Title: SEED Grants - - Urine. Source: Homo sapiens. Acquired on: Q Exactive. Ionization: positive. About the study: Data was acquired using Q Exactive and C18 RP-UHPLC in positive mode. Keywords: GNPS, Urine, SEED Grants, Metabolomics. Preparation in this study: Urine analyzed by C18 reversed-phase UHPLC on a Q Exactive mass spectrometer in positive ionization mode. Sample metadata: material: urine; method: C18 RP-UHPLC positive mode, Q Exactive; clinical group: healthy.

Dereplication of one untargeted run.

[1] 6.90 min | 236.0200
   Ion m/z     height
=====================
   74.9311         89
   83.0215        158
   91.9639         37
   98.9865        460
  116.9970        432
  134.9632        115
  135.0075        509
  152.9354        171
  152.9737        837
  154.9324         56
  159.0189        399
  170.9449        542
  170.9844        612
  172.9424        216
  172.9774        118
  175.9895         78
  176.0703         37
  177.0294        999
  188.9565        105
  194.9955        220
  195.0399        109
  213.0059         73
No annotation.

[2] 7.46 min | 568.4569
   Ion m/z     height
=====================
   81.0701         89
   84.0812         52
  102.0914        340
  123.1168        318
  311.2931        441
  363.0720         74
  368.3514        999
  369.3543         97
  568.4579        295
Likely formula C33H61NO6 ([M+H]+, ion C33H62NO6+). Class: Fatty Acyls.
Assigned peaks: 568.4579: precursor | 368.3514: C23H46NO2+ | 311.2931: C20H39O2+ | 123.1168: C9H15+ | 102.0914: C5H12NO+ | 84.0812: C5H10N+ | 81.0701: C6H9+
Possible structures for C33H61NO6 [M+H]+ (probability): CCCCCCCCCCCCCCCCCC(=O)OCCN1C(C)(C)CC(OC(=O)CCC(=O)O)CC1(C)C (in silico): 0.22 | other: 0.78

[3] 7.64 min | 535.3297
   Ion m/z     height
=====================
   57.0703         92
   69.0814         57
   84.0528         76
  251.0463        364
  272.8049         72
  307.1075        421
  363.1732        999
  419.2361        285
Unassigned.

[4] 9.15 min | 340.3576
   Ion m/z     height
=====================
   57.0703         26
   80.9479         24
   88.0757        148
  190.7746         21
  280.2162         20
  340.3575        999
Composition C22H46NO+; not identified further.
Assigned peaks: 340.3575: precursor | 88.0757: C4H10NO+ | 57.0703: C4H9+
Possible structures for C22H45NO [M+H]+ (probability): Docosanamide, CCCCCCCCCCCCCCCCCCCCCC(N)=O: 0.28 | 4-octadecylmorpholine, CCCCCCCCCCCCCCCCCCN1CCOCC1: 0.10 | 2-methyl-N-octadecylpropanamide, CCCCCCCCCCCCCCCCCCNC(=O)C(C)C: 0.05 | 4-(16-methylheptadecyl)morpholine, CC(C)CCCCCCCCCCCCCCCN1CCOCC1: 0.05 | other: 0.52

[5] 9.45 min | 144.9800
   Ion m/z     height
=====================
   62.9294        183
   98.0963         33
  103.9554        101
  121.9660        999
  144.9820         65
Not annotated.

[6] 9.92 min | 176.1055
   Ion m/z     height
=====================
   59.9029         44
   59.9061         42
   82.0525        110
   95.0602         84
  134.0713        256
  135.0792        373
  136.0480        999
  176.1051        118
No confident match or formula.

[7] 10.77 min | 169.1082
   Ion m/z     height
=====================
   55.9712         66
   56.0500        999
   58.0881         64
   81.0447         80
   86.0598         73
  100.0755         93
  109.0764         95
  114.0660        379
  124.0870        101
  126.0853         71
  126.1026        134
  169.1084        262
Composition C7H13N4O+; not identified further.
Assigned peaks: 169.1084: precursor | 126.1026: C6H12N3+ | 124.0870: C6H10N3+ | 114.0660: C4H8N3O+ | 109.0764: C6H9N2+ | 100.0755: C5H10NO+ | 86.0598: C4H8NO+ | 81.0447: C4H5N2+ | 56.0500: C3H6N+

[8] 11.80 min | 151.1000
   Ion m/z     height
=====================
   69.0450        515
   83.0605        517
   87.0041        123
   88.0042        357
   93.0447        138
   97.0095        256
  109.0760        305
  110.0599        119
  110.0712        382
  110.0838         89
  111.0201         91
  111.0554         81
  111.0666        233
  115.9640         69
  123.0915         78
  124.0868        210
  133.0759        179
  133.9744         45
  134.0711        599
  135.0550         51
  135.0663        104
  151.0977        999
Composition C7H11N4+; not identified further.
Assigned peaks: 151.0977: precursor | 135.0663: C6H7N4+ | 134.0711: C7H8N3+ | 124.0868: C6H10N3+ | 111.0666: C4H7N4+ | 110.0712: C5H8N3+ | 109.0760: C6H9N2+ | 93.0447: C5H5N2+ | 83.0605: C4H7N2+ | 69.0450: C3H5N2+
